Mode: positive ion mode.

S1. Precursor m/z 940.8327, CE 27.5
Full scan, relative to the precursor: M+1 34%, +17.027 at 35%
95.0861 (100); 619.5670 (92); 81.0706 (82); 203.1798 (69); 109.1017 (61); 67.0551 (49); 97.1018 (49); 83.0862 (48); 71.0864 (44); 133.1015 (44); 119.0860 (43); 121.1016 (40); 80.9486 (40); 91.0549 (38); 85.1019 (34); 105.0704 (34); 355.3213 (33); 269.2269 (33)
Ion formula C60H110NO6+; adduct and structure open. Class: Glycerolipids. (p = 0.99). Retention time: 1322 s.

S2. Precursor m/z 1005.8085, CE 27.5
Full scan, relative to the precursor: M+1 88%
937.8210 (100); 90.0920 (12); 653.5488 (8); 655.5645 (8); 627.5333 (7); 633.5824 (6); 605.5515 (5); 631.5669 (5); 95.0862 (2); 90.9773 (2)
Not annotated. Retention time: 1411 s.

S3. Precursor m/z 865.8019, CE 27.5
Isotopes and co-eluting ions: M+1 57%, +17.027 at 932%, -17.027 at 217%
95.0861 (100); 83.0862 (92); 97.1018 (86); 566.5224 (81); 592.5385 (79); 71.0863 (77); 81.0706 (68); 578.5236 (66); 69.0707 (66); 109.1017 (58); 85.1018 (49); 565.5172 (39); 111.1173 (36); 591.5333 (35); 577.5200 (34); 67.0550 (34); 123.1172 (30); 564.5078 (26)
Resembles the [M+NH4]+ spectrum of TG 51:1 (m/z 864.8015); the precursor differs by +N -CH. So [M+NH4]+ of C53H101NO6. Treat the relationship as a lead only. Retention time: 1376 s.

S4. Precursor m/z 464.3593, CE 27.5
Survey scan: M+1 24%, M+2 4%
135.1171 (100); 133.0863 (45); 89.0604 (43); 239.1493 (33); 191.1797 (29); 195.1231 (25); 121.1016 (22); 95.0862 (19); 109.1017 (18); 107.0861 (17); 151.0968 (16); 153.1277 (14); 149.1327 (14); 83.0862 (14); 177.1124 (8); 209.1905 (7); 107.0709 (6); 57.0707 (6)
C24H50NO7+ fits the precursor and fragments; [M+NH4]+ of C24H46O7. Structure not assigned. Retention time: 2099 s.

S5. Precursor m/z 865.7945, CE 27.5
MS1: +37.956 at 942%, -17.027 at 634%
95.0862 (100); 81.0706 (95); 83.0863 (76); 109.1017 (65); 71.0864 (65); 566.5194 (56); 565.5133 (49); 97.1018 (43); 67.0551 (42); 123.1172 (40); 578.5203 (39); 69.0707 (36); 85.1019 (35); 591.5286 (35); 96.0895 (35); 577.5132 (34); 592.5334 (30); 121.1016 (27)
Ion formula C53H105N2O6+; adduct and structure open. Another ion of the same compound would help confirm this. (p = 0.96). Retention time: 1290 s.

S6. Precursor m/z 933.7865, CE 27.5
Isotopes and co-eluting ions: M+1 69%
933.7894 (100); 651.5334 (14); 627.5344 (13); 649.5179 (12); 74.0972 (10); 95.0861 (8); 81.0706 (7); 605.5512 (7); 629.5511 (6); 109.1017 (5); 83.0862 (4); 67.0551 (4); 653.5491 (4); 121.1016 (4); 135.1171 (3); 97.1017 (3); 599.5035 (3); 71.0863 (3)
Best ion formula, uncertain: C59H106NaO6+. Retention time: 1317 s.

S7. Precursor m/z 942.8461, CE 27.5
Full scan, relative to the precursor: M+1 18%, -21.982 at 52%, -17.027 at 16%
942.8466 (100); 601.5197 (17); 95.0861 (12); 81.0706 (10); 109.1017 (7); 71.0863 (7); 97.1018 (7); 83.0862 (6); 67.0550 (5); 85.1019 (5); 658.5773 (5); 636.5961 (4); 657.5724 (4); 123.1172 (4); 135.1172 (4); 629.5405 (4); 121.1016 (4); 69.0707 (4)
Ion formula C58H113NNaO6+; adduct and structure open. Another ion of the same compound would help confirm this. (p = 0.93). Retention time: 1488 s.

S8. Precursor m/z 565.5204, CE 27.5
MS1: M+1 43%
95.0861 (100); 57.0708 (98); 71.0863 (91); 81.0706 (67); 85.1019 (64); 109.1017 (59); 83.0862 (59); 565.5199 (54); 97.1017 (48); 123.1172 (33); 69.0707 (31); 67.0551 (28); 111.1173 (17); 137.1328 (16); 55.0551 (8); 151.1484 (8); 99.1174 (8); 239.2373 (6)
Ion formula C36H69O4+; adduct and structure open. Class: Glycerolipids. (p = 0.93). Retention time: 1322 s.

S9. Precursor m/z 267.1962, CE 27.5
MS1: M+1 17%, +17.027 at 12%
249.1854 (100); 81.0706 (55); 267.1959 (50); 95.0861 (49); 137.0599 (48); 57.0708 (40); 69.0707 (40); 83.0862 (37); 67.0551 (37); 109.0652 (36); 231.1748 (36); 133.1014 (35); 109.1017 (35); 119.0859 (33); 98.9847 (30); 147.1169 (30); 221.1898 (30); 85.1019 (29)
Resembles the [M+H-2H2O]+ spectrum of FA 18:2;O3 (m/z 293.2111); the precursor differs by -C2H2. Ion formula C16H27O3+. Treat the relationship as a lead only. Retention time: 1976 s.

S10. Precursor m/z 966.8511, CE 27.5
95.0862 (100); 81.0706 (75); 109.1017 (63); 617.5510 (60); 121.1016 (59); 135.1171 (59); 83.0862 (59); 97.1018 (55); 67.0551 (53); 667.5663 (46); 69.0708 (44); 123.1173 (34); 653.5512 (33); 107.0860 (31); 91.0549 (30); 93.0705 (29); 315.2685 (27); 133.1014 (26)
Ion formula C62H112NO6+; adduct and structure open. Class: Glycerolipids. (p = 0.99). Retention time: 1281 s.

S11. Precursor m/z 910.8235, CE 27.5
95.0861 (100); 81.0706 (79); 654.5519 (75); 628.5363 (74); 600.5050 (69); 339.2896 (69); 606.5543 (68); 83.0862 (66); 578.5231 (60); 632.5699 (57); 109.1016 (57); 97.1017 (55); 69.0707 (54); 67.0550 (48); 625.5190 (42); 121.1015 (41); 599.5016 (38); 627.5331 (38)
Ion formula C59H108NO5+; adduct and structure open. Another ion of the same compound would help confirm this. (p = 0.97). Retention time: 1348 s.

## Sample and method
Source: Homo sapiens
Acquired on: Thermo Q Exactive Orbitrap
Study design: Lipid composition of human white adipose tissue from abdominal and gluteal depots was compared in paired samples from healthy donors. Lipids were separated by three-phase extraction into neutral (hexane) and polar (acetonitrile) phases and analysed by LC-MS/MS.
Clinical group: healthy
Extract: hexane phase (neutral lipids)
Material: adipose tissue
This injection: sample source: Gluteal WAT; chromatography: Reversed phase; Thermo Accucore C18 (150 x 2.1mm,2.6um)
Project: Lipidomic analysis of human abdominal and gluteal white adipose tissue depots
